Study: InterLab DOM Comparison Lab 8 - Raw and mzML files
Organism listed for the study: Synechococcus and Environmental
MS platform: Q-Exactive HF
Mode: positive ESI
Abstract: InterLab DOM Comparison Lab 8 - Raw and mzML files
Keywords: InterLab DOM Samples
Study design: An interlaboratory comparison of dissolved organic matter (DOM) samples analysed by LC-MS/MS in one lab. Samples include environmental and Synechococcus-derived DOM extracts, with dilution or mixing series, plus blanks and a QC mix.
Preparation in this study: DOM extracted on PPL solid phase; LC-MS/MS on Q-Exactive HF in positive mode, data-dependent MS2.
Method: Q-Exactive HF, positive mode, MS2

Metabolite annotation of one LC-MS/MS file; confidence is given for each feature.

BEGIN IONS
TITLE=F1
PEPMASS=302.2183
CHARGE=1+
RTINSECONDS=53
60.0563 31
70.0658 130 C4H8N+
72.0814 38 C4H10N+
84.0814 47 C5H10N+
86.0969 269 C5H12N+
112.0873 32 C5H10N3+
130.0863 89 C6H12NO2+
156.1131 111 C7H14N3O+
172.1079 177 C7H14N3O2+
220.9293 45
243.1702 31 C12H23N2O3+
274.1435 34
285.1921 104 C13H25N4O3+
302.2183 999 C13H28N5O3+ (precursor)
END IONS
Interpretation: Likely formula C13H27N5O3 ([M+H]+, ion C13H28N5O3+). Likely class: Carboxylic acids and derivatives.

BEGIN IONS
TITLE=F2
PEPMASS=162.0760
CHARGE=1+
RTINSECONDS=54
56.0502 63 C3H6N+
84.0449 868 C4H6NO+
84.9602 59
88.0398 110
102.0553 61 C4H8NO2+ from *CCC(N)C(=O)O
116.0708 999 C5H10NO2+
118.0864 72
130.0499 509 C5H8NO3+
145.0495 148 C6H9O4+
162.0760 264 C6H12NO4+ (precursor)
END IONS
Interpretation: Level 2: Glutamic acid gamma methyl ester | C6H11NO4 | [M+H]+ | COC(=O)CCC(N)C(=O)O

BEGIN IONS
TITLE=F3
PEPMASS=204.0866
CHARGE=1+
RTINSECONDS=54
84.0449 195 C4H6NO+
96.0448 70 C5H6NO+
97.0288 46 C5H5O2+
98.0605 94 C5H8NO+
126.0551 524 C6H8NO2+
130.0864 49 C6H12NO2+
138.0549 999 C7H8NO2+
144.0655 352 C6H10NO3+
163.0181 54
163.0439 67
168.0655 218 C8H10NO3+
181.0287 47
186.0760 150 C8H12NO4+
204.0866 164 C8H14NO5+ (precursor)
END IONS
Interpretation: Ion formula C8H14NO5+; adduct and structure open. May be an in-source fragment.

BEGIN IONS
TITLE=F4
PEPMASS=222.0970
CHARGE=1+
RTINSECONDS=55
84.0450 182 C4H6NO+
88.0763 134 C4H10NO+
97.0288 114 C5H5O2+
122.0548 98
126.0551 729 C6H8NO2+
132.0656 166 C5H10NO3+
138.0550 999 C7H8NO2+
144.0656 325 C6H10NO3+
156.0359 134
168.0655 332 C8H10NO3+
186.0761 329 C8H12NO4+
204.0867 425 C8H14NO5+
204.1385 96
222.0971 150 C8H16NO6+ (precursor)
END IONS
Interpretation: Likely formula C8H15NO6 ([M+H]+, ion C8H16NO6+).

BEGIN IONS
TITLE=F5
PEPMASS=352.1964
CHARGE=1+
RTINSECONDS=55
74.0607 354 C3H8NO+
85.0290 89 C4H5O2+
88.0762 249 C4H10NO+
98.0605 309 C5H8NO+
100.0761 116 C5H10NO+
112.0760 154 C6H10NO+
116.0708 110 C5H10NO2+
118.0865 349 C5H12NO2+
132.1020 137 C6H14NO2+
142.0862 232 C7H12NO2+
160.0968 420 C7H14NO3+
174.1124 999 C8H16NO3+
320.1704 219 C14H26NO7+
352.1957 665 C15H30NO8+ (precursor)
END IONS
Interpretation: Likely formula C15H29NO8 ([M+H]+, ion C15H30NO8+).

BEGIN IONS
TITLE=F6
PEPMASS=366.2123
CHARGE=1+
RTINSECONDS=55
74.0607 136 C3H8NO+
88.0762 213 C4H10NO+
98.0605 133 C5H8NO+
100.0761 151 C5H10NO+
112.0760 163 C6H10NO+
116.0709 131 C5H10NO2+
124.0758 125 C7H10NO+
132.1020 159 C6H14NO2+
138.0549 180 C7H8NO2+
156.1019 131 C8H14NO2+
174.1125 999 C8H16NO3+
188.1281 318 C9H18NO3+
334.1859 177 C15H28NO7+
366.2111 653 C16H32NO8+ (precursor)
END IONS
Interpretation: Likely formula C16H31NO8 ([M+H]+, ion C16H32NO8+).

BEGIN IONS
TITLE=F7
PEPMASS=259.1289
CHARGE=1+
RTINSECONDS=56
70.0658 786 C4H8N+
72.0814 178 C4H10N+
84.0449 233 C4H6NO+
86.0970 341 C5H12N+
102.0554 313 C4H8NO2+
116.0709 999 C5H10NO2+
130.0863 871 C6H12NO2+
146.0811 271 C6H12NO3+
160.0968 314 C7H14NO3+
185.0920 151 C8H13N2O3+
210.0762 157 C10H12NO4+
241.1182 242 C11H17N2O4+
242.1024 284 C11H16NO5+
259.1299 687 C11H19N2O5+ (precursor)
END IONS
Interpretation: Likely formula C11H18N2O5 ([M+H]+, ion C11H19N2O5+).

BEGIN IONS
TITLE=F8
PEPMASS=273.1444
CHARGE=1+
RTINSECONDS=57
70.0658 266 C4H8N+
84.0450 95 C4H6NO+
86.0969 64 C5H12N+
98.0605 35
116.0710 42 C5H10NO2+
130.0863 999 C6H12NO2+
138.0550 59 C7H8NO2+
144.0656 56 C6H10NO3+
231.9953 37
241.1185 35
255.1341 178 C12H19N2O4+
255.1495 86
256.1178 142 C12H18NO5+
273.1451 200 C12H21N2O5+ (precursor)
END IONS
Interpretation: Likely formula C12H20N2O5 ([M+H]+, ion C12H21N2O5+). Likely class: Carboxylic acids and derivatives.
Chance of each structure for C12H20N2O5 [M+H]+: COC(=O)C(N)CCC(=O)N1CCCC1C(=O)OC (in silico): 0.17 | something else: 0.83

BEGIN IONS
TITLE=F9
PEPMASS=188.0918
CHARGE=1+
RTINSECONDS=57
57.0706 999 C4H9+
60.0451 219 C2H6NO+
83.0497 224 C5H7O+
84.0449 392 C4H6NO+
85.0289 242 C4H5O2+
111.0443 511 C6H7O2+
126.0551 372 C6H8NO2+
128.0707 764 C6H10NO2+
137.0146 230
156.0357 537
165.0457 668
170.0811 449 C8H12NO3+
174.0509 381
188.0917 998 C8H14NO4+ (precursor)
END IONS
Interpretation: Ion formula C8H14NO4+; adduct and structure open.

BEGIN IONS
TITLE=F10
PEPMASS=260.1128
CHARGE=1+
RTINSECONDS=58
122.0601 25 C7H8NO+
136.0757 29 C8H10NO+
152.0705 111 C8H10NO2+
154.0862 61 C8H12NO2+
160.0968 64 C7H14NO3+
182.0811 74 C9H12NO3+
186.0761 37 C8H12NO4+
200.0916 43 C9H14NO4+
210.0759 28 C10H12NO4+
212.0917 34 C10H14NO4+
214.1072 219 C10H16NO4+
224.0916 72 C11H14NO4+
242.1022 32 C11H16NO5+
260.1127 999 C11H18NO6+ (precursor)
END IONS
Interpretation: Likely formula C11H17NO6 ([M+H]+, ion C11H18NO6+).

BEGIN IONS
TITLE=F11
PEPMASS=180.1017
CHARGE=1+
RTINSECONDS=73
56.9655 25
60.0564 28
86.0970 43
91.0547 32 C7H7+
110.0352 55
120.0810 145 C8H10N+
121.0650 65 C8H9O+
134.0964 25 C9H12N+
137.0822 42
148.0756 338 C9H10NO+
162.0549 23
162.0913 207 C10H12NO+
162.1276 66
180.1018 999 C10H14NO2+ (precursor)
END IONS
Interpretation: Likely formula C10H13NO2 ([M+H]+, ion C10H14NO2+).

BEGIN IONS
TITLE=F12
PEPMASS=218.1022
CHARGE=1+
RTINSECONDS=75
84.0450 153 C4H6NO+
96.0446 138 C5H6NO+
97.0288 168 C5H5O2+
98.0604 131 C5H8NO+
126.0550 346 C6H8NO2+
138.0549 999 C7H8NO2+
144.0656 180 C6H10NO3+
144.9582 124
158.0814 92 C7H12NO3+
168.0655 221 C8H10NO3+
182.0811 65 C9H12NO3+
186.0758 111 C8H12NO4+
200.0916 151 C9H14NO4+
218.1022 270 C9H16NO5+ (precursor)
END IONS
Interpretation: Ion formula C9H16NO5+; adduct and structure open. Likely class: Organooxygen compounds.

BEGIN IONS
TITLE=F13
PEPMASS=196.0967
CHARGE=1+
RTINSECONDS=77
57.0706 102
113.9640 150
119.0494 115 C8H7O+
131.9505 40
131.9743 103
136.0757 999 C8H10NO+
137.0597 430 C8H9O2+
147.0440 102 C9H7O2+
149.9612 47
154.9664 122
164.0706 38
172.9772 83
179.0702 463 C10H11O3+
196.0981 176 C10H14NO3+ (precursor)
END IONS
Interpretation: Level 3: C10H13NO3 | [M+H]+ | Tyrosine methyl ester or isomer | COC(=O)C(N)Cc1ccc(O)cc1

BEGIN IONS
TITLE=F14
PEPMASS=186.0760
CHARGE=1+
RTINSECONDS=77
84.0450 37
96.0448 71 C5H6NO+
97.0288 36
98.0605 103 C5H8NO+
109.0288 44 C6H5O2+
126.0551 310 C6H8NO2+
127.0391 47 C6H7O3+
138.0549 999 C7H8NO2+
144.0655 448 C6H10NO3+
144.9582 109
162.9686 70
167.9740 30
168.0655 224 C8H10NO3+
186.0760 364 C8H12NO4+ (precursor)
END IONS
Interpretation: Ion formula C8H12NO4+; adduct and structure open. Likely class: Organooxygen compounds. May be an in-source fragment.

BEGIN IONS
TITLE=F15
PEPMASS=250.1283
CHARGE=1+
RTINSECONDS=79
84.0447 57 C4H6NO+
96.0446 56 C5H6NO+
97.0288 93 C5H5O2+
98.0602 63 C5H8NO+
126.0551 310 C6H8NO2+
138.0549 999 C7H8NO2+
168.0654 449 C8H10NO3+
200.0910 57
208.9432 50
218.0620 50
218.1021 245 C9H16NO5+
226.9537 97
227.0675 61
250.1270 131 C10H20NO6+ (precursor)
END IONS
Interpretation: Likely formula C10H19NO6 ([M+H]+, ion C10H20NO6+).

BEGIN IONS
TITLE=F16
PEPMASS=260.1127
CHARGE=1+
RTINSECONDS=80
152.0706 96 C8H10NO2+
154.0863 57 C8H12NO2+
160.0968 61 C7H14NO3+
182.0811 83 C9H12NO3+
186.0763 33 C8H12NO4+
200.0916 42 C9H14NO4+
210.0761 33 C10H12NO4+
212.0918 29 C10H14NO4+
214.1073 215 C10H16NO4+
218.0602 33
218.0737 67
224.0913 82 C11H14NO4+
242.1021 34 C11H16NO5+
260.1130 999 C11H18NO6+ (precursor)
END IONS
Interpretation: Likely formula C11H17NO6 ([M+H]+, ion C11H18NO6+). Likely class: Carboxylic acids and derivatives.

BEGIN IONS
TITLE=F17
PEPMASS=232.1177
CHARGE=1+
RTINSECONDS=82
60.0451 86 C2H6NO+
95.0496 83 C6H7O+
98.0604 557 C5H8NO+
111.0443 470 C6H7O2+
113.0600 262 C6H9O2+
123.0442 142 C7H7O2+
140.0705 999 C7H10NO2+
141.0545 378 C7H9O3+
158.0812 96 C7H12NO3+
172.0967 320 C8H14NO3+
182.0811 225 C9H12NO3+
200.0917 257 C9H14NO4+
219.0436 89
232.1179 992 C10H18NO5+ (precursor)
END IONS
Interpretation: Ion formula C10H18NO5+; adduct and structure open. This ion alone may not settle the call.

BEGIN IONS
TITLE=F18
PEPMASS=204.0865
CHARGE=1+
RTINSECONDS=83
60.0451 48 C2H6NO+
84.0449 269 C4H6NO+
96.0448 56 C5H6NO+
97.0289 79 C5H5O2+
98.0604 126 C5H8NO+
126.0551 743 C6H8NO2+
127.0391 64 C6H7O3+
138.0549 999 C7H8NO2+
144.0655 414 C6H10NO3+
162.0762 66 C6H12NO4+
168.0654 249 C8H10NO3+
172.0966 52
186.0760 189 C8H12NO4+
204.0867 243 C8H14NO5+ (precursor)
END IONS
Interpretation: Ion formula C8H14NO5+; adduct and structure open. May be an in-source fragment.

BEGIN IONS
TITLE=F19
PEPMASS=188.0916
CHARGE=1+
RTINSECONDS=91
57.0706 361 C4H9+
60.0451 517 C2H6NO+
72.0450 219 C3H6NO+
83.0497 352 C5H7O+
84.0449 424 C4H6NO+
85.0290 999 C4H5O2+
111.0443 746 C6H7O2+
126.0551 331 C6H8NO2+
128.0707 919 C6H10NO2+
129.0547 387 C6H9O3+
146.0812 309 C6H12NO3+
165.0458 214
170.0811 423 C8H12NO3+
188.0917 506 C8H14NO4+ (precursor)
END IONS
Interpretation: Ion formula C8H14NO4+; adduct and structure open. Likely class: Organooxygen compounds. May be an in-source fragment.

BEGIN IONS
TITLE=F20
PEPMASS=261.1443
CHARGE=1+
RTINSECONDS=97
72.0814 877 C4H10N+
84.0449 443 C4H6NO+
86.0969 137 C5H12N+
95.0859 152 C7H11+
99.0444 100 C5H7O2+
118.0864 999 C5H12NO2+
144.0655 353 C6H10NO3+
162.0760 111 C6H12NO4+
184.0968 109 C9H14NO3+
198.1125 106 C10H16NO3+
211.0712 126
219.0973 91 C8H15N2O5+
243.1337 81 C11H19N2O4+
244.1179 211 C11H18NO5+
END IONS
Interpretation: Likely formula C11H20N2O5 ([M+H]+, ion C11H21N2O5+).
Chance of each structure for C11H20N2O5 [M+H]+: COC(=O)C(N)CCC(=O)NC(C(=O)O)C(C)C (in silico): 0.12 | something else: 0.88
